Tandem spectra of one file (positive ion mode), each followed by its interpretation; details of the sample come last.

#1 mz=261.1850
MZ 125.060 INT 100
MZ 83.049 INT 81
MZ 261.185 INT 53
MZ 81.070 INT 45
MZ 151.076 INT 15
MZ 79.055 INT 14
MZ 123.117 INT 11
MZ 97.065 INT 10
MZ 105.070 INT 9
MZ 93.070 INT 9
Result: Ion formula C17H25O2+; adduct and structure open. Estimated probability 0.99. It comes off at 545 s.
Candidates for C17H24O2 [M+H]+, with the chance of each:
CC12CCC3C(C1CC1=C(CCCC1=O)O2)C3(C)C 0.08
CC1(C)C2CCC3(CCC4=C(CCCC4=O)O3)C1C2 0.05
CC(C)C12CCC3(CCC4=C(CCCC4=O)O3)C1C2 0.04
other 0.83
Peaks:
79.055 C6H7+ (loss of C11H18O2)
81.070 C6H9+ (loss of C11H16O2)
83.049 C5H7O+ (loss of C12H18O)
93.070 C7H9+ (loss of C10H16O2)
97.065 C6H9O+ (loss of C11H16O)
105.070 C8H9+ (loss of C9H16O2)
123.117 C9H15+ (loss of C8H10O2)
125.060 C7H9O2+ (loss of C10H16)
151.076 C9H11O2+ (loss of C8H14)
261.185 C17H25O2+ precursor

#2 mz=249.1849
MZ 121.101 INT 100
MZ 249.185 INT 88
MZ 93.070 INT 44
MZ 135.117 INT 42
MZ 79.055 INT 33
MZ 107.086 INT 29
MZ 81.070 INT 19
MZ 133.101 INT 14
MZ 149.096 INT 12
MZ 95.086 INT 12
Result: Ion formula C16H25O2+; adduct and structure open. Estimated probability 1.00. It comes off at 543 s.
Peaks:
79.055 C6H7+ (loss of C10H18O2)
81.070 C6H9+ (loss of C10H16O2)
93.070 C7H9+ (loss of C9H16O2)
95.086 C7H11+ (loss of C9H14O2)
107.086 C8H11+ (loss of C8H14O2)
121.101 C9H13+ (loss of C7H12O2)
133.101 C10H13+ (loss of C6H12O2)
135.117 C10H15+ (loss of C6H10O2)
149.096 C10H13O+ (loss of C6H12O)
249.185 C16H25O2+ precursor

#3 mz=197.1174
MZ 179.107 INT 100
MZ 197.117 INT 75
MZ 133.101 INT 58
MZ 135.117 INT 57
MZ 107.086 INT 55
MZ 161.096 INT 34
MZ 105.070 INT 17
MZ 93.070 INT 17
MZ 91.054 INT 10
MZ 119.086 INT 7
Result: [M+H]+, C11H16O3, CC1(C)CC(O)CC2(C)OC(=O)C=C12, Loliolide [level 2]. (Organoheterocyclic compounds / Benzofurans). It comes off at 545 s.
Peaks:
91.054 C7H7+ (loss of C4H10O3)
93.070 C7H9+ (loss of C4H8O3)
105.070 C8H9+ (loss of C3H8O3)
107.086 C8H11+ (loss of C3H6O3)
119.086 C9H11+ (loss of C2H6O3)
133.101 C10H13+ (loss of CH2O2 + H2O)
135.117 C10H15+ (loss of CH2O3)
161.096 C11H13O+ (loss of 2 H2O)
179.107 C11H15O2+ (loss of H2O)
197.117 C11H17O3+ precursor

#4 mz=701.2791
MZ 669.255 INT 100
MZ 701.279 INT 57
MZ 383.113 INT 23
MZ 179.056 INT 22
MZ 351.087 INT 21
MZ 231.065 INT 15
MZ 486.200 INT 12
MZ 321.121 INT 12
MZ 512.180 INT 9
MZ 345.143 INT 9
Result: C35H42N4NaO10+; most likely C35H42N4O10 as [M+Na]+. No structure assigned. Class: Tetrapyrroles and derivatives. Estimated probability 0.91. It comes off at 543 s.
Candidates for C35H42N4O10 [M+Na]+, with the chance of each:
Hv-NCC-1, COC(=O)C1C(=O)c2c([nH]c(Cc3[nH]c(C=O)c(C)c3CCO)c2C)C1c1[nH]c(CC2NC(=O)C(C(O)CO)=C2C)c(C)c1CCC(=O)O 0.40
other 0.60
Peaks:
179.056 C6H11O6+
486.200 C26H29N3NaO5+
512.180 C27H27N3NaO6+ (loss of C8H15NO4)
669.255 C34H38N4NaO9+ (loss of CH4O)
701.279 C35H42N4NaO10+ precursor

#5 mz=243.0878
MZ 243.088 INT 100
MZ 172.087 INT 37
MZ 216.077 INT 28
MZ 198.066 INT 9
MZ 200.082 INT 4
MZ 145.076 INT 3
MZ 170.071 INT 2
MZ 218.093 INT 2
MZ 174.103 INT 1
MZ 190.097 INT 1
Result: Putatively lumichrome (C12H10N4O2, [M+H]+): Cc1cc2nc3nc(O)nc(O)c3nc2cc1C. Class: Organoheterocyclic compounds > Pteridines and derivatives. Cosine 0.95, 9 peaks. It comes off at 545 s.
Peaks:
145.076 C9H9N2+ (loss of C3H2N2O2)
170.071 C10H8N3+ (loss of C2H3NO2)
172.087 C10H10N3+ (loss of C2HNO2)
198.066 C11H8N3O+ (loss of CH3NO)
200.082 C11H10N3O+ (loss of HNCO)
216.077 C11H10N3O2+ (loss of HCN)
243.088 C12H11N4O2+ precursor

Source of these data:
Source: Solanum lycopersicum
Mass spectrometer: Q Exactive
Sample: extract: methanol-water (1:1); method: Scherzo column, positive ESI, Q Exactive; material: Skin
Study: Tomato Endophyte Positive Mode
